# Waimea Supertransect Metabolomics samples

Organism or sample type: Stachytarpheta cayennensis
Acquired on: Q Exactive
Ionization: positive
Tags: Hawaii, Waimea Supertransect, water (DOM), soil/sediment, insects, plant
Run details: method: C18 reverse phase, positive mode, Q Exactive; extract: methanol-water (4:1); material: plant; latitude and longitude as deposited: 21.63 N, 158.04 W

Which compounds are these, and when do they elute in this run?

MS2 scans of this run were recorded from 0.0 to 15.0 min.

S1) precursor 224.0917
224.0917   100.00 = precursor; 192.0655   91.50 = C10H10NO3+ (loss of CH4O); 210.0760   33.42 = C10H12NO4+ (loss of CH2); 113.9639   21.59; 141.9588   20.36; 148.0756   16.46 = C9H10NO+ (loss of C2H4O3); 155.9747   16.41; 200.9725   10.58; 159.9692   9.13; 177.9562   8.60; 137.9642   5.75; 156.9819   5.71; 175.0018   4.87; 206.0814   4.53 = C11H12NO3+ (loss of H2O); 130.0650   3.45; 164.0709   3.03; 131.9743   2.99; 114.9486   2.98
Annotation: Composition C11H14NO4+; not identified further. Retention 2.2 min.

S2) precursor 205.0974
188.0706   100.00 = C11H10NO2+ (loss of NH3); 146.0600   88.23 = C9H8NO+ (loss of C2H5NO); 144.0808   14.69 = C10H10N+ (loss of CH3NO2); 118.0653   12.65 = C8H8N+ (loss of C3H5NO2); 163.9402   8.38; 159.0916   8.28 = C10H11N2+ (loss of CH2O2); 132.0809   5.45 = C9H10N+ (loss of C2H3NO2); 128.9508   4.27; 170.0598   4.23 = C11H8NO+ (loss of H2O + NH3); 105.9350   2.72; 181.9507   2.20
Annotation: Putatively Tryptophan (C11H12N2O2, [M+H]+): NC(Cc1c[nH]c2ccccc12)C(=O)O Could also be O=C(O)CNCc1c[nH]c2ccccc12. Retention 2.1 min.

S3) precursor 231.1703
132.1021   100.00 = C6H14NO2+ (loss of C5H9NO); 86.0971   88.09 = C5H12N+ (loss of C6H11NO3); 231.1705   73.63 = precursor; 185.1652   24.82 = C10H21N2O+ (loss of CH2O2); 213.1281   12.74; 185.0957   7.71; 128.9512   7.15; 168.9887   7.12; 90.0558   6.93 = C3H8NO2+ (loss of C8H15NO); 207.2374   6.30; 157.0999   5.99; 77.0049   5.00
Annotation: C11H23N2O3+; most likely C11H22N2O3 as [M+H]+. No structure assigned. Class: Carboxylic acids and derivatives. Retention 1.8 min.
Structure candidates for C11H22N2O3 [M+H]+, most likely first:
  Valylleucine, CC(C)CC(NC(=O)C(N)C(C)C)C(=O)O 0.25
  ValylIsoleucine, CCC(C)C(NC(=O)C(N)C(C)C)C(=O)O 0.17
  other 0.58

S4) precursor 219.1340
132.1021   100.00 = C6H14NO2+ (loss of C3H5NO2); 86.0970   70.26 = C5H12N+ (loss of C4H7NO4); 173.1286   61.62 = C8H17N2O2+ (loss of CH2O2); 219.1340   19.58 = precursor; 201.1230   9.91 = C9H17N2O3+ (loss of H2O); 190.9865   8.15; 208.9972   6.92; 87.0558   6.46 = C3H7N2O+ (loss of C6H12O3); 172.9537   6.42; 100.9913   4.53; 154.9422   3.77; 146.9967   3.20; 128.1074   3.14; 165.0072   2.63; 172.9761   2.53; 144.9811   2.04; 128.9861   2.00
Annotation: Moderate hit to Serylleucine, CC(C)CC(NC(=O)C(N)CO)C(=O)O; C9H18N2O4 as [M+H]+. The formula is firmer than the structure. Retention 1.0 min.

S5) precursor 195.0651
135.0442   100.00 = C8H7O2+ (loss of C2H4O2); 163.0390   96.34 = C9H7O3+ (loss of CH4O); 107.0495   35.74 = C7H7O+ (loss of C3H4O3); 89.0603   28.00; 79.0549   24.23 = C6H7+ (loss of C4H4O4); 195.0654   17.37 = precursor; 167.0701   15.12 = C9H11O3+ (loss of CO); 117.0702   12.13 = C9H9+ (loss of CH2O4); 176.9719   11.11; 149.0598   10.47 = C9H9O2+ (loss of CH2O2); 177.0547   10.24 = C10H9O3+ (loss of H2O); 135.0804   9.95; 95.0498   9.23 = C6H7O+ (loss of C4H4O3); 138.0665   8.14; 133.0860   7.06; 181.0500   6.57 = C9H9O4+ (loss of CH2); 121.0653   6.00 = C8H9O+ (loss of C2H2O3); 128.9508   5.76
Annotation: Composition C10H11O4+; not identified further. Retention 1.4 min.

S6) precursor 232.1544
85.0290   100.00 = C4H5O2+ (loss of C7H17NO2); 232.1542   38.67 = precursor; 173.0809   14.93 = C8H13O4+ (loss of C3H9N); 190.9862   6.38; 208.9966   5.84; 144.1019   3.03; 100.9912   2.57
Annotation: [M+H]+ of CAR 4:0, C11H21NO4 (rule-based lipid annotation). Retention 1.3 min.

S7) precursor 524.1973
85.0289   100.00 = C4H5O2+; 129.0547   55.32 = C6H9O3+; 199.0600   34.57 = C9H11O5+; 155.0702   13.70 = C8H11O3+; 83.0497   12.74 = C5H7O+; 147.0651   9.73 = C6H11O4+; 181.0495   9.27 = C9H9O4+; 140.0468   7.79; 111.0443   7.26 = C6H7O2+; 225.0390   6.71 = C10H9O6+; 251.0548   6.00 = C12H11O6+; 327.1074   5.26 = C15H19O8+ (loss of C6H15NO6); 164.0917   4.48 = C6H14NO4+; 249.0755   3.95; 127.0392   3.73; 97.0289   3.48; 75.0446   3.34; 291.0852   3.23
Annotation: C21H34NO14+; most likely C21H30O14 as [M+NH4]+. No structure assigned. Class: Tannins. Retention 2.6 min.

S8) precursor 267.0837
267.0838   100.00 = precursor; 217.0472   20.98; 249.0733   19.75 = C11H14NaO5+ (loss of H2O); 231.0625   14.05; 235.0578   11.31 = C10H12NaO5+ (loss of CH4O); 249.1486   9.52; 203.1438   6.57; 231.1377   5.79; 199.0367   5.15; 93.0703   4.90 = C7H9+ (loss of C4H7NaO6); 221.0787   4.76 = C10H14NaO4+ (loss of CH2O2); 175.1115   4.53; 220.9061   4.46; 197.1174   4.21; 185.1324   4.15; 145.1010   4.02; 189.1272   3.89; 157.1011   3.46
Annotation: Composition C11H16NaO6+; not identified further. Retention 2.5 min.

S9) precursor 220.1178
90.0555   100.00 = C3H8NO2+ (loss of C6H10O3); 202.1073   41.70 = C9H16NO4+ (loss of H2O); 220.1177   40.58 = precursor; 184.0969   28.44 = C9H14NO3+ (loss of 2 H2O); 116.0345   17.55 = C4H6NO3+ (*C(=O)NCCC(=O)O); 124.0759   15.99 = C7H10NO+ (loss of C2H8O4); 142.0864   8.57 = C7H12NO2+ (loss of C2H6O3); 98.0242   8.17 = C4H4NO2+ (loss of C5H14O3); 85.0654   7.51 = C5H9O+ (loss of C4H9NO4); 103.0759   6.71 = C5H11O2+ (*C(O)C(C)(C)CO); 95.0499   5.28 = C6H7O+ (loss of C3H11NO4); 166.0869   4.06 = C9H12NO2+ (loss of 3 H2O); 174.1124   3.43 = C8H16NO3+ (loss of CH2O2); 160.0966   2.22 = C7H14NO3+ (*CNC(=O)C(O)C(C)(C)CO); 86.0970   2.06 = C5H12N+ (loss of C4H6O5)
Annotation: [M+H]+, C9H17NO5, C(=O)(NCCC(=O)O)C(O)C(C)(C)CO, pantothenic acid [level 2]. Retention 1.5 min.

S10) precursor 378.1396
199.0600   100.00 = C9H11O5+ (loss of C6H13NO5); 155.0702   75.93 = C8H11O3+; 140.0468   62.50 = C7H8O3+•; 123.0442   14.94 = C7H7O2+; 181.0494   11.19 = C9H9O4+ (loss of C6H15NO6); 85.0290   9.82 = C4H5O2+; 95.0496   9.12 = C6H7O+; 180.0862   5.29 = C6H14NO5+ (loss of C9H10O5); 97.0288   3.53; 145.0497   2.34; 127.0391   2.30; 167.0338   2.27
Annotation: Glucosyringic acid, COc1cc(C(=O)O)cc(OC)c1OC1OC(CO)C(O)C(O)C1O or a close isomer (C15H20O10, [M+NH4]+). Class: Tannins. Retention 2.4 min.
Structure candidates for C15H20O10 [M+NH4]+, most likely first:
  Glucosyringic acid, COc1cc(C(=O)O)cc(OC)c1OC1OC(CO)C(O)C(O)C1O 0.40
  Benzoic acid + 1O, 2MeO, O-Hex, COc1cc(C(=O)OC2OC(CO)C(O)C(O)C2O)cc(OC)c1O 0.12
  other 0.48

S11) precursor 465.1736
465.1730   100.00 = precursor; 285.1099   24.05 = C15H18NaO4+ (loss of C6H12O6); 447.1619   11.78 = C21H28NaO9+ (loss of H2O); 303.1225   9.60 = C17H19O5+ (loss of C4H11NaO5); 255.0989   9.56 = C14H16NaO3+; 267.0990   9.03 = C15H16NaO3+ (loss of C6H14O7); 125.0966   4.28 = C8H13O+; 97.0288   2.55 = C5H5O2+; 435.1634   2.47 = C20H28NaO9+ (loss of CH2O); 250.1153   2.40; 143.1068   2.35 = C8H15O2+; 224.0807   2.09; 239.0675   1.76 = C13H12NaO3+; 249.1122   1.47 = C14H17O4+; 268.1638   1.38; 185.0430   1.35 = C6H10NaO5+; 303.0910   1.27; 203.0530   1.18 = C6H12NaO6+
Annotation: C21H30NaO10+; most likely C21H30O10 as [M+Na]+. No structure assigned. Retention 2.6 min.

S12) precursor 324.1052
283.0787   100.00 = C11H16NaO7+ (loss of C2H3N); 324.1061   82.37 = precursor; 163.0365   7.46 = C7H8NaO3+ (loss of C6H11NO4); 181.0470   5.96 = C7H10NaO4+ (loss of C6H9NO3); 292.1186   5.37; 265.0675   5.29; 192.0659   3.91
Annotation: Composition C13H19NNaO7+; not identified further. This ion alone may not settle the call. Retention 2.5 min.

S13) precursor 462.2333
247.1328   100.00 = C15H19O3+; 219.1379   62.21 = C14H19O2+; 201.1275   32.64 = C14H17O+; 265.1434   16.00 = C15H21O4+ (loss of C6H15NO6); 217.1223   11.88 = C14H17O2+; 173.1331   2.29; 229.1228   2.02
Annotation: C21H36NO10+; most likely C21H32O10 as [M+NH4]+. No structure assigned. Retention 1.3 min.

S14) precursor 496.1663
85.0290   100.00 = C4H5O2+; 129.0548   48.00 = C6H9O3+; 155.0338   27.37 = C7H7O4+; 97.0289   15.81 = C5H5O2+; 161.0441   12.11 = C6H9O5+; 147.0653   10.11 = C6H11O4+; 111.0444   8.04 = C6H7O2+; 137.0235   6.79 = C7H5O3+; 83.0500   4.07 = C5H7O+; 289.0921   3.49; 115.0393   3.26; 75.0447   3.18; 143.0342   2.81; 225.0760   2.62; 87.0447   2.30; 95.0498   2.29; 164.0916   2.21
Annotation: Composition C19H30NO14+; not identified further. Retention 2.4 min.

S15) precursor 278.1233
165.0547   100.00 = C9H9O3+ (loss of C2H11NO4); 137.0597   93.21 = C8H9O2+ (loss of C3H11NO5); 123.0443   38.43 = C7H7O2+ (loss of C4H13NO5); 197.0809   31.64 = C10H13O4+ (loss of CH7NO3); 207.0651   29.79 = C11H11O4+ (loss of H9NO3); 169.0860   28.56 = C9H13O3+ (loss of C2H7NO4); 211.0599   18.33 = C10H11O5+ (loss of CH9NO2); 109.0651   16.41 = C7H9O+ (loss of C4H11NO6); 193.0494   16.22 = C10H9O4+ (loss of CH11NO3); 183.0650   15.38 = C9H11O4+ (loss of C2H9NO3); 95.0496   14.75 = C6H7O+ (loss of C5H13NO6); 141.0545   13.53 = C7H9O3+ (loss of C4H11NO4); 225.0756   13.44 = C11H13O5+ (loss of 2 H2O + NH3); 155.0701   10.59 = C8H11O3+ (loss of C3H9NO4); 213.9227   10.26; 103.0394   9.72 = C4H7O3+ (loss of C7H13NO4); 243.0858   7.82; 147.0443   7.57 = C9H7O2+ (loss of C2H13NO5)
Annotation: C11H20NO7+; most likely C11H16O7 as [M+NH4]+. No structure assigned. Retention 2.2 min.

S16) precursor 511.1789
267.0840   100.00 = C11H16NaO6+; 221.0785   28.98 = C10H14NaO4+; 249.0735   24.78 = C11H14NaO5+; 217.0471   16.59 = C10H10NaO4+; 203.0681   13.49 = C10H12NaO3+; 231.0624   9.52 = C11H12NaO4+; 199.0372   4.82 = C10H8NaO3+; 189.0538   3.31; 85.0291   2.02
Annotation: Composition C22H32NaO12+; not identified further. Retention 2.4 min.

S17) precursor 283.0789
283.0788   100.00 = precursor; 163.0366   32.06 = C7H8NaO3+ (loss of C4H8O4); 265.0680   23.41 = C11H14NaO6+ (loss of H2O); 181.0472   14.37 = C7H10NaO4+ (loss of C4H6O3); 219.0625   4.00 = C10H12NaO4+ (loss of CH2O2 + H2O); 135.0417   3.60 = C6H8NaO2+ (loss of C5H8O5); 237.0737   2.11 = C10H14NaO5+ (loss of CH2O2); 205.0474   2.05 = C9H10NaO4+ (loss of C2H6O3); 265.0401   1.80; 152.0320   1.76; 205.0165   1.60; 125.0214   1.53 = C4H6NaO3+ (loss of C7H10O4); 237.0444   1.18; 247.0575   1.03; 84.9602   0.84; 149.0600   0.83; 154.0836   0.68; 187.0068   0.66
Annotation: C11H16NaO7+; most likely C11H16O7 as [M+Na]+. No structure assigned. Retention 2.4 min.

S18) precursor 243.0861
175.0388   100.00 = C10H7O3+ (loss of CH8O3); 193.0494   75.00 = C10H9O4+ (loss of CH6O2); 165.0546   45.46 = C9H9O3+ (loss of C2H6O3); 211.0599   22.47 = C10H11O5+ (loss of CH4O); 137.0596   22.19 = C8H9O2+ (loss of C3H6O4); 109.0650   21.14 = C7H9O+ (loss of C4H6O5); 123.0441   20.62 = C7H7O2+ (loss of C4H8O4); 147.0440   15.53 = C9H7O2+ (loss of C2H8O4); 243.0860   8.80 = precursor; 151.0389   8.59 = C8H7O3+ (loss of C3H8O3); 207.0650   8.33 = C11H11O4+ (loss of 2 H2O); 95.0496   7.10 = C6H7O+ (loss of C5H8O5); 149.0596   6.02 = C9H9O2+ (loss of C2H6O4); 119.0493   5.19 = C8H7O+ (loss of C3H8O5); 91.0547   4.46 = C7H7+ (loss of C4H8O6); 225.0755   3.74; 121.0648   3.42; 81.0704   2.99
Annotation: Composition C11H15O6+; not identified further. Retention 2.5 min.

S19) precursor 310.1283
310.1284   100.00 = precursor; 266.1023   74.80 = C13H16NO5+ (loss of C2H4O); 248.0915   21.67 = C13H14NO4+ (loss of C2H6O2); 292.1181   4.20 = C15H18NO5+ (loss of H2O); 248.9679   4.17; 87.0445   3.96 = C4H7O2+; 192.0654   3.35 = C10H10NO3+ (loss of C5H10O3); 224.0921   2.93; 269.0872   2.65; 204.1021   2.31; 222.9896   2.22; 174.0547   2.09; 278.1028   2.09; 248.1168   1.72; 208.0967   1.67; 172.0759   1.53
Annotation: Composition C15H20NO6+; not identified further. Retention 2.4 min.
Structure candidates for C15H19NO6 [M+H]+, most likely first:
  methyl 2-amino-3,4-bis(1,3-dioxolan-2-yl)-6-methylbenzoate, COC(=O)c1c(C)cc(C2OCCO2)c(C2OCCO2)c1N 0.09
  CCC1(O)c2cc3n(c(=O)c2COC1O)CCC31OCCO1 0.03
  other 0.88

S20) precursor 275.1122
123.0442   100.00 = C7H7O2+ (loss of C5H12O5); 103.0394   24.98 = C4H7O3+ (loss of C8H12O4); 207.0651   24.01 = C11H11O4+ (loss of CH8O3); 193.0495   23.74 = C10H9O4+ (loss of C2H10O3); 179.0702   19.41 = C10H11O3+ (loss of C2H8O4); 165.0546   18.71 = C9H9O3+ (loss of C3H10O4); 141.0546   18.15 = C7H9O3+ (loss of C5H10O4); 211.0600   17.35 = C10H11O5+ (loss of C2H8O2); 95.0496   15.94 = C6H7O+ (loss of C6H12O6); 113.0600   15.76 = C6H9O2+ (loss of C6H10O5); 225.0757   14.60 = C11H13O5+ (loss of CH6O2); 147.0440   12.38 = C9H7O2+ (loss of C3H12O5); 137.0597   7.81 = C8H9O2+ (loss of C4H10O5); 127.0755   7.68 = C7H11O2+ (loss of C5H8O5); 155.0702   5.55 = C8H11O3+ (loss of C4H8O4); 151.0753   5.33 = C9H11O2+ (loss of C3H8O5); 109.0651   4.98 = C7H9O+ (loss of C5H10O6); 175.0390   4.05 = C10H7O3+ (loss of C2H12O4)
Annotation: C12H19O7+; most likely C12H18O7 as [M+H]+. No structure assigned. Retention 2.6 min.

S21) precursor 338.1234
338.1233   100.00 = precursor; 208.0968   50.63 = C11H14NO3+ (loss of C5H6O4); 85.0290   18.03 = C4H5O2+; 190.0864   16.65 = C11H12NO2+ (loss of C5H8O5); 158.0602   10.43 = C10H8NO+ (loss of C6H12O6); 131.0340   2.42 = C5H7O4+; 176.0709   2.12 = C10H10NO2+ (loss of C6H10O5); 278.1012   1.77; 131.0726   1.58; 334.3346   1.38; 183.8137   1.26; 174.9258   1.25; 120.0818   1.20; 159.1360   1.20; 109.0905   1.09; 75.0750   1.06
Annotation: Composition C16H20NO7+; not identified further. Retention 2.2 min.

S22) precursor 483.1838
483.1839   100.00 = precursor; 303.1202   32.28 = C15H20NaO5+ (loss of C6H12O6); 321.1310   20.94 = C15H22NaO6+ (loss of C6H10O5); 465.1744   1.22
Annotation: C21H32NaO11+; most likely C21H32O11 as [M+Na]+. No structure assigned. Retention 1.0 min.

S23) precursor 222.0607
169.0132   100.00 = C7H5O5+ (loss of 2 H2O + NH3); 143.0339   77.98 = C6H7O4+ (loss of CH5NO3); 113.0236   61.23 = C5H5O3+ (loss of C2H7NO4); 141.0183   42.41 = C6H5O4+ (loss of CH7NO3); 97.0288   41.75 = C5H5O2+ (loss of C2H7NO5); 222.0587   34.01 = precursor; 190.0500   18.91; 86.0607   18.27; 123.0080   18.23; 187.0238   15.15 = C7H7O6+ (loss of H2O + NH3); 103.0396   14.62 = C4H7O3+ (loss of C3H5NO4); 125.0234   13.77 = C6H5O3+ (loss of CH7NO4); 90.9773   11.24; 119.0494   10.91; 120.0487   8.15; 163.0405   8.06; 95.0132   7.03 = C5H3O2+ (loss of C2H9NO5); 190.0859   6.91
Annotation: C7H12NO7+; most likely C7H8O7 as [M+NH4]+. No structure assigned. Retention 1.3 min.

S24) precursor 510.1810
199.0600   100.00 = C9H11O5+; 155.0702   41.38 = C8H11O3+; 85.0290   29.59 = C4H5O2+; 97.0289   28.88 = C5H5O2+; 140.0467   27.81 = C7H8O3+•; 115.0392   22.20 = C5H7O3+; 181.0494   13.68 = C9H9O4+; 127.0395   9.45 = C6H7O3+; 145.0488   8.62 = C6H9O4+; 129.0551   5.64 = C6H9O3+; 162.0763   5.63 = C6H12NO4+; 144.0658   5.44; 123.0444   5.15 = C7H7O2+; 180.0872   3.88; 87.0448   3.44; 150.0759   3.21; 133.0492   2.65; 81.0339   2.58
Annotation: C20H32NO14+; most likely C20H28O14 as [M+NH4]+. No structure assigned. Class: Tannins. Retention 2.5 min.
Structure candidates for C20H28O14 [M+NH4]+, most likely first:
  COc1cc(C(=O)O)cc(OC)c1OC1OC(COC2OCC(O)C(O)C2O)C(O)C(O)C1O (in silico) 0.07
  COc1cc(C(=O)OC2OC(COC3OCC(O)C(O)C3O)C(O)C(O)C2O)cc(OC)c1O (in silico) 0.05
  other 0.88

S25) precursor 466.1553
155.0339   100.00 = C7H7O4+; 137.0234   27.73 = C7H5O3+; 97.0289   18.27 = C5H5O2+; 115.0394   13.39 = C5H7O3+; 85.0290   10.61 = C4H5O2+; 127.0391   5.91 = C6H7O3+; 398.0822   5.63; 145.0494   5.48 = C6H9O4+; 133.0496   2.19
Annotation: Composition C18H28NO13+; not identified further. Retention 2.4 min.

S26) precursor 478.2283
217.1224   100.00 = C14H17O2+; 245.1171   94.58 = C15H17O3+; 203.1067   72.80 = C13H15O2+; 263.1277   56.69; 235.1326   22.39 = C14H19O3+; 205.1223   15.99 = C13H17O2+; 199.1127   5.78 = C14H15O+; 227.1079   4.64 = C15H15O2+; 233.1186   4.17 = C14H17O3+; 85.0290   3.83; 201.1275   3.80; 175.1123   3.62; 223.1328   3.46; 187.1119   3.35; 202.1010   3.13; 189.1291   3.07; 230.0951   2.82; 173.0959   2.75
Annotation: C21H36NO11+; most likely C21H32O11 as [M+NH4]+. No structure assigned. Retention 1.0 min.

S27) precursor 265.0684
247.0576   100.00 = C11H12NaO5+ (loss of H2O); 265.0683   89.84 = precursor; 215.0315   17.55; 98.9758   17.32; 153.9322   16.24; 158.9965   14.34; 163.0367   13.15 = C7H8NaO3+ (loss of C4H6O3); 122.0713   12.10; 201.1110   11.39; 229.0466   8.97; 224.0711   7.74; 144.9804   7.71; 108.1383   6.43; 98.8626   5.82
Annotation: C11H14NaO6+; most likely C11H14O6 as [M+Na]+. No structure assigned. Retention 1.9 min.
Structure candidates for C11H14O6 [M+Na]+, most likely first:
  COC(=O)C1=COC(O)C2C(C)=CC(O)C12O 0.11
  COC(=O)C1=COC(O)C2C1C=CC2(O)CO 0.06
  COC(=O)C1=COC(O)=C2C(C)(O)CCC12O 0.04
  COC(=O)C1=COC(O)C2C(CO)=CCC12O (in silico) 0.04
  other 0.75
